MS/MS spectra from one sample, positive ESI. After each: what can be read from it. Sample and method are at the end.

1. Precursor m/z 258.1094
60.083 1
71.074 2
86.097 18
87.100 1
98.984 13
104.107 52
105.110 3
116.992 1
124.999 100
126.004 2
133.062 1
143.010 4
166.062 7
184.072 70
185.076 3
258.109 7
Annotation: [M+H]+ of Glycero-3-phosphocholine (C8H20NO6P); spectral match. [N+](C)(C)(C)CCOP(=O)([O-])OCC(O)CO Stereochemistry is not determined. Retention 0.3 min.
Fragment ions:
  258.109: C8H21NO6P+ (precursor)
  184.072: C5H15NO4P+ phosphocholine head group
  166.062: C5H13NO3P+ from *P(=O)([O-])OCC[N+](C)(C)C
  124.999: C2H6O4P+
  104.107: C5H14NO+ choline
  98.984: H4O4P+
  86.097: C5H12N+

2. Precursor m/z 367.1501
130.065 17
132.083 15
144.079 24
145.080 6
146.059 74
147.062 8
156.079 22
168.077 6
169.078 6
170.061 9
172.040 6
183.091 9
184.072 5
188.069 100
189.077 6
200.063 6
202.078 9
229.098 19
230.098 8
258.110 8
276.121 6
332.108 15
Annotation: Tentative: 1-beta-D-Glucopyranosyl-L-tryptophan (C17H22N2O7, [M+H]+), NC(Cc1cn(C2OC(CO)C(O)C(O)C2O)c2ccccc12)C(=O)O, or a close isomer. Retention 0.9 min.
Fragment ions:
  276.121: C15H18NO4+ (loss of C2H5NO3)
  258.110: C15H16NO3+
  229.098: C13H13N2O2+
  188.069: C11H10NO2+
  183.091: C12H11N2+
  170.061: C11H8NO+
  146.059: C9H8NO+
  144.079: C10H10N+
  130.065: C9H8N+

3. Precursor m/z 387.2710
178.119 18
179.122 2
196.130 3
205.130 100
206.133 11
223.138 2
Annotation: Composition C20H36N4NaO2+; not identified further. Confidence 0.98. Retention 4.1 min.
Fragment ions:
  205.130: C10H18N2NaO+
  178.119: C9H17NNaO+

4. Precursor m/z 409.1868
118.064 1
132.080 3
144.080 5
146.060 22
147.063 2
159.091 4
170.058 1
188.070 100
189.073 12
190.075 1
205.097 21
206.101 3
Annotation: Composition C22H25N4O4+; not identified further. Class: Indoles and derivatives. Confidence 0.99. Retention 0.9 min.
Fragment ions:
  205.097: C11H13N2O2+
  188.070: C11H10NO2+
  159.091: C10H11N2+
  146.060: C9H8NO+
  144.080: C10H10N+
Chance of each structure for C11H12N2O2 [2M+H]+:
  Tryptophan, NC(Cc1c[nH]c2ccccc12)C(=O)O, p=0.30
  not listed, p=0.70

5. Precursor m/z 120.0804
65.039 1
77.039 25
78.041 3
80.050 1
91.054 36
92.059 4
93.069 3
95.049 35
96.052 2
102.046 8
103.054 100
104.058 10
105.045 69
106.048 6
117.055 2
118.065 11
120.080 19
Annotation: Composition C8H10N+; not identified further. Confidence 1.00. Retention 0.5 min.
Fragment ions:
  120.080: C8H10N+ (precursor)
  103.054: C8H7+ (loss of NH3)
  91.054: C7H7+ (loss of CH3N)
  77.039: C6H5+ (loss of C2H5N)

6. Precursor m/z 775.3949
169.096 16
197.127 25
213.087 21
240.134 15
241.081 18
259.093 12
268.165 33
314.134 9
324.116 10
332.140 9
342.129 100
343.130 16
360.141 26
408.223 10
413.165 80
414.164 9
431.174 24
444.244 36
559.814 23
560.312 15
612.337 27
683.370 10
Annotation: No confident match or formula. Retention 3.4 min.

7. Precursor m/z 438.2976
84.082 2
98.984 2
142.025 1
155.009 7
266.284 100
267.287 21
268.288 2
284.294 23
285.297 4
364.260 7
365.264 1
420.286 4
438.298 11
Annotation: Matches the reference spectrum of LPE O-16:1: C21H44NO6P, ion [M+H]+. Retention 7.2 min.
Fragment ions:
  438.298: C21H45NO6P+ (precursor)
  420.286: C21H43NO5P+ (loss of H2O)
  364.260: C18H39NO4P+ (loss of C3H6O2)
  284.294: C18H38NO+
  266.284: C18H36N+
  155.009: C3H8O5P+
  142.025: C2H9NO4P+
  98.984: H4O4P+
  84.082: C5H10N+

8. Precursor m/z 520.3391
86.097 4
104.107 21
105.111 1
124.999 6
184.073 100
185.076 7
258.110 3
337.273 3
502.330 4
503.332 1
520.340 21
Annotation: Lipid: LPC 18:2 (C26H50NO7P, [M+H]+). Double-bond position and branching are not determined. Retention 6.8 min.
Fragment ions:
  520.340: C26H51NO7P+ (precursor)
  502.330: C26H49NO6P+ (loss of H2O)
  184.073: C5H15NO4P+
  124.999: C2H6O4P+
  104.107: C5H14NO+

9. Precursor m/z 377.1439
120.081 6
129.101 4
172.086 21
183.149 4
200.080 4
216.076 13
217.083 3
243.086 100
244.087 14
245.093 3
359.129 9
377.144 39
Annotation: Formula C17H20N4O6, ion [M+H]+. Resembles Riboflavin (Cc1cc2nc3c(=O)[nH]c(=O)nc-3n(CC(O)C(O)C(O)CO)c2cc1C) but not peak for peak; possibly an isomer. Retention 3.3 min.
Fragment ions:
  377.144: C17H21N4O6+ (precursor)
  216.076: C11H10N3O2+
  200.080: C11H10N3O+
  172.086: C10H10N3+

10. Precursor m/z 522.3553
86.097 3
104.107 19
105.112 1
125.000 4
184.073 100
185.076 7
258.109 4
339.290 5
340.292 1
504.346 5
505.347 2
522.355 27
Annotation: [M+H]+ of LPC 18:1, C26H52NO7P (rule-based lipid annotation). The chain is known only by its carbons and double bonds. Retention 7.2 min.
Fragment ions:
  522.355: C26H53NO7P+ (precursor)
  504.346: C26H51NO6P+ (loss of H2O)
  339.290: C21H39O3+
  184.073: C5H15NO4P+
  125.000: C2H6O4P+
  104.107: C5H14NO+

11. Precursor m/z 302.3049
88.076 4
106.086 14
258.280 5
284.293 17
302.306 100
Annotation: Composition C18H40NO2+; not identified further. Confidence 1.00. Retention 6.4 min.
Fragment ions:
  302.306: C18H40NO2+ (precursor)
  284.293: C18H38NO+ (loss of H2O)
  258.280: C16H36NO+ (loss of C2H4O)

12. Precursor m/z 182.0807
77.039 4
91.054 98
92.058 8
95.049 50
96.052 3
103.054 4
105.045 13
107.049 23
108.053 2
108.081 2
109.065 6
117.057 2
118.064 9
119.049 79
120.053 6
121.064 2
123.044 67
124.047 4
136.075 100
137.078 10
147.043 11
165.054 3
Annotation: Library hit: Tyrosine; C9H11NO3; [M+H]+; NC(Cc1ccc(O)cc1)C(=O)O. Retention 0.3 min.
Fragment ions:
  165.054: C9H9O3+ (loss of NH3)
  147.043: C9H7O2+ (loss of H2O + NH3)
  136.075: C8H10NO+ tyrosine immonium
  123.044: C7H7O2+ (loss of C2H5NO)
  121.064: C8H9O+ (loss of CH3NO2)
  119.049: C8H7O+ (loss of CH5NO2)
  118.064: C8H8N+ (loss of CH2O2 + H2O)
  109.065: C7H9O+ from *Cc1ccc(O)cc1
  107.049: C7H7O+ hydroxybenzyl
  103.054: C8H7+ (loss of CH5NO3)
  95.049: C6H7O+ from *c1ccc(O)cc1
  91.054: C7H7+ benzyl/tropylium
  77.039: C6H5+ phenyl

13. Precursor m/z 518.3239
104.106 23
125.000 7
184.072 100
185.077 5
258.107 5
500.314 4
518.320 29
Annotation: Fragments are those of a lysophosphatidylcholine. Mass fits LPC 18:3, C26H48NO7P, as [M+H]+. The chain is known only by its carbons and double bonds. Retention 6.5 min.
Fragment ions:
  518.320: C26H49NO7P+ (precursor)
  500.314: C26H47NO6P+ (loss of H2O)
  184.072: C5H15NO4P+
  125.000: C2H6O4P+
  104.106: C5H14NO+

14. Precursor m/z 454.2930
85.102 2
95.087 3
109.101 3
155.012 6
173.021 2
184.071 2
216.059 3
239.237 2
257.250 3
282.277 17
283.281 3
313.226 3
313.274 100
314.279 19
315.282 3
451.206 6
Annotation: [M+H]+ of LPE 16:0, C21H44NO7P (rule-based lipid annotation). Retention 7.0 min.
Fragment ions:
  313.274: C19H37O3+
  282.277: C18H36NO+

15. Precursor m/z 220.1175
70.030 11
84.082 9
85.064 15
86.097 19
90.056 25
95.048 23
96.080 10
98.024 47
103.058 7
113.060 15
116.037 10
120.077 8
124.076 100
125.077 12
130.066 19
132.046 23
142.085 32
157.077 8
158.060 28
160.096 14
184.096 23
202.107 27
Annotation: C9H17NO5, [M+H]+: pantothenic acid or an isomer (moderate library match). C(C)(C)(CO)C(O)C(=O)NCCC(=O)O. Retention 0.6 min.
Fragment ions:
  202.107: C9H16NO4+ (loss of H2O)
  184.096: C9H14NO3+ (loss of 2 H2O)
  160.096: C7H14NO3+ (loss of C2H4O2)
  142.085: C7H12NO2+ (loss of C2H6O3)
  124.076: C7H10NO+ (loss of C2H8O4)
  113.060: C6H9O2+
  98.024: C4H4NO2+
  96.080: C6H10N+
  95.048: C6H7O+
  86.097: C5H12N+
  85.064: C5H9O+
  70.030: C3H4NO+

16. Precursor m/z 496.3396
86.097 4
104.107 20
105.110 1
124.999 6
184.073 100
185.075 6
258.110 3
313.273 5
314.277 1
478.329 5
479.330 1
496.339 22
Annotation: LPC 16:0, C24H50NO7P, [M+H]+; lysophosphatidylcholine by its class-specific fragments. The spectrum gives chain length, not branching or attachment site. Retention 7.0 min.
Fragment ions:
  496.339: C24H51NO7P+ (precursor)
  478.329: C24H49NO6P+ (loss of H2O)
  313.273: C19H37O3+
  184.073: C5H15NO4P+
  124.999: C2H6O4P+
  104.107: C5H14NO+

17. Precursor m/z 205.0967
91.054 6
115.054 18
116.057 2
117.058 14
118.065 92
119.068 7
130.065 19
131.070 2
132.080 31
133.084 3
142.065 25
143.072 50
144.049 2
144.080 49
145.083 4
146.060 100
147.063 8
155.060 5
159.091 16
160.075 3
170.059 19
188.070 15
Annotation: [M+H]+, C11H12N2O2, c1cccc2c(CC(N)C(=O)O)c[nH]c12, Tryptophan [level 2]. Retention 0.9 min.
Fragment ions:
  188.070: C11H10NO2+ (loss of NH3)
  170.059: C11H8NO+ (loss of H2O + NH3)
  159.091: C10H11N2+ tryptophan immonium
  146.060: C9H8NO+ (loss of C2H5NO)
  144.080: C10H10N+ (loss of CH3NO2)
  142.065: C10H8N+ (loss of CH5NO2)
  132.080: C9H10N+ from *Cc1c[nH]c2ccccc12
  130.065: C9H8N+ indolylmethyl (quinolinium)
  118.065: C8H8N+ from *c1c[nH]c2ccccc12
  115.054: C9H7+ (loss of C2H6N2O2)
  91.054: C7H7+

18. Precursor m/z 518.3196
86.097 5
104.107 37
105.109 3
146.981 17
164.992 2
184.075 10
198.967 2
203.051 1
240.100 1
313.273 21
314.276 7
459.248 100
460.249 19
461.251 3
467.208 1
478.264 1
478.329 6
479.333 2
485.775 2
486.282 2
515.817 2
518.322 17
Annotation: Tentative: LPC 16:0 (C24H50NO7P, [M+Na]+). The spectrum gives chain length, not branching or attachment site. Retention 7.0 min.
Fragment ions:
  518.322: C24H50NNaO7P+ (precursor)
  459.248: C21H41NaO7P+ (loss of C3H9N)
  313.273: C19H37O3+
  146.981: C2H5NaO4P+
  104.107: C5H14NO+
  86.097: C5H12N+

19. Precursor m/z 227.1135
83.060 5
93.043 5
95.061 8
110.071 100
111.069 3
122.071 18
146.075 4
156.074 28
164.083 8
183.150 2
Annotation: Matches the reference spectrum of Carnosine. Formula C9H14N4O3, ion [M+H]+, structure NCCC(O)=NC(Cc1cnc[nH]1)C(=O)O. A positional isomer or stereoisomer could give the same spectrum. Retention 0.2 min.
Fragment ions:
  164.083: C8H10N3O+ (loss of CH5NO2)
  122.071: C6H8N3+
  110.071: C5H8N3+ histidine immonium
  95.061: C5H7N2+
  93.043: C5H5N2+
  83.060: C4H7N2+ from *Cc1cnc[nH]1

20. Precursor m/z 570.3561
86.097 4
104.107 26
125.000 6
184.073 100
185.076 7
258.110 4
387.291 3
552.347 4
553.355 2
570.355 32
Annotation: LPC 22:5, C30H52NO7P, [M+H]+; lysophosphatidylcholine by its class-specific fragments. Double-bond position and branching are not determined. Retention 7.0 min.
Fragment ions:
  570.355: C30H53NO7P+ (precursor)
  552.347: C30H51NO6P+ (loss of H2O)
  184.073: C5H15NO4P+
  125.000: C2H6O4P+
  104.107: C5H14NO+
  86.097: C5H12N+

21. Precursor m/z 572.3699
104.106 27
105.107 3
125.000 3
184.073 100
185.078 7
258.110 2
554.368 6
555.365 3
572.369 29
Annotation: [M+H]+ of LPC 22:4, C30H54NO7P (rule-based lipid annotation). Retention 7.3 min.
Fragment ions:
  572.369: C30H55NO7P+ (precursor)
  184.073: C5H15NO4P+
  104.106: C5H14NO+

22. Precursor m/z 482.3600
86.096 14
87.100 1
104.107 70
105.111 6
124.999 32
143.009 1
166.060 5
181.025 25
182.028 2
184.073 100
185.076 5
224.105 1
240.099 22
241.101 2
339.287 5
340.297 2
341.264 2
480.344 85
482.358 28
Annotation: [M+H]+ of C24H52NO6P. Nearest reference: LPC O-16:0; the fit is partial. Branching and the place of the chain on the backbone are not determined. Retention 7.2 min.
Fragment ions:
  482.358: C24H53NO6P+ (precursor)
  240.099: C8H19NO5P+
  184.073: C5H15NO4P+
  181.025: C5H10O5P+
  124.999: C2H6O4P+
  104.107: C5H14NO+

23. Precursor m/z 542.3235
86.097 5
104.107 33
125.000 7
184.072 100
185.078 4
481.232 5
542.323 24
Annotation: LPC 20:5, C28H48NO7P, [M+H]+; lysophosphatidylcholine by its class-specific fragments. Retention 6.6 min.
Fragment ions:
  542.323: C28H49NO7P+ (precursor)
  184.072: C5H15NO4P+
  125.000: C2H6O4P+
  104.107: C5H14NO+
  86.097: C5H12N+

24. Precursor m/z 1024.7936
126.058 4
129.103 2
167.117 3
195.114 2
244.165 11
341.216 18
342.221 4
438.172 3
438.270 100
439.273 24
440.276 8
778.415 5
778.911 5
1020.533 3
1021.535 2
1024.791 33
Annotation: Unknown. Retention 5.3 min.

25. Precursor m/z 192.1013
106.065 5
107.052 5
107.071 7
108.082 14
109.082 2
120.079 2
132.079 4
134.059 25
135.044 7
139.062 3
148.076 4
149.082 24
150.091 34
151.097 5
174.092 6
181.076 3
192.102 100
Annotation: Composition C11H14NO2+; not identified further. Confidence 1.00. Retention 2.8 min.
Fragment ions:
  192.102: C11H14NO2+ (precursor)
  174.092: C11H12NO+ (loss of H2O)
  150.091: C9H12NO+ (loss of C2H2O)
  148.076: C9H10NO+ (loss of C2H4O)
  135.044: C8H7O2+ (loss of C3H7N)
  134.059: C8H8NO+ (loss of C3H6O)
  120.079: C8H10N+ (loss of C3H4O2)
  108.082: C7H10N+ (loss of C4H4O2)
  106.065: C7H8N+ (loss of C4H6O2)

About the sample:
Source given for the study: food metagenome
Instrument: maXis
Run details: method: dilution 5x; material: spleen 6
Dataset: GFOP - subsets - Qemistree
Accession: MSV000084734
